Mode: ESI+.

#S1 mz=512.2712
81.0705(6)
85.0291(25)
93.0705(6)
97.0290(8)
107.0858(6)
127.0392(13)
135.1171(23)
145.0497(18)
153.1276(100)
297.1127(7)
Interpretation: Likely formula C22H38O12 ([M+NH4]+, ion C22H42NO12+). Retention time: 3.7 min.
Peaks: m/z 81.0705 C6H9+; m/z 85.0291 C4H5O2+; m/z 93.0705 C7H9+; m/z 97.0290 C5H5O2+; m/z 107.0858 C8H11+; m/z 127.0392 C6H7O3+; m/z 135.1171 C10H15+; m/z 145.0497 C6H9O4+; m/z 153.1276 C10H17O+

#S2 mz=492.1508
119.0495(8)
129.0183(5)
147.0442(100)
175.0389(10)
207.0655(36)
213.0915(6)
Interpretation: Formula only (level 4): C23H22O11, [M+NH4]+. Retention time: 3.6 min.
Peaks: m/z 119.0495 C8H7O+; m/z 129.0183 C5H5O4+; m/z 147.0442 C9H7O2+; m/z 175.0389 C10H7O3+; m/z 207.0655 C11H11O4+; m/z 213.0915 C14H13O2+

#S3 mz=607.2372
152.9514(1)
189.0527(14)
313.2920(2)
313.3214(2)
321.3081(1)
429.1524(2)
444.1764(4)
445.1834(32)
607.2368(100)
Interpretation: Likely formula C28H40O13 ([M+Na]+, ion C28H40NaO13+). Retention time: 3.7 min.
Peaks: m/z 189.0527 C9H10NaO3+; m/z 429.1524 C21H26NaO8+; m/z 444.1764 C22H29NaO8+•; m/z 445.1834 C22H30NaO8+; m/z 607.2368 precursor
Ranked candidates for C28H40O13 [M+Na]+: COc1cc(CC(CO)C(CO)Cc2cc(OC)c(OC3OC(CO)C(O)C(O)C3O)c(OC)c2)cc(OC)c1O 45%; COCC(Cc1cc(OC)c(O)c(OC)c1)C(COC1OC(CO)C(O)C(O)C1O)Cc1cc(O)c(O)c(OC)c1 4%; COc1cc(CC(CO)C(COC2OC(CO)C(O)C(O)C2O)Cc2cc(OC)c(O)c(OC)c2)cc(OC)c1O 3%; none of these 48%

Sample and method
Source: Psychotria insularum
Mass spectrometer: Q Exactive
Preparation in this study: Samples incubated with metal mix (500 uM or 1 mM iron) and analysed by LC-MS/MS on a Q Exactive.
Material: leaf extract
Treatment: no metal added
Data set: 10142020 Fe binding compounds
Tags: psychotria insularum, leaf extract, iron-binding, flavonol glycosides
Repository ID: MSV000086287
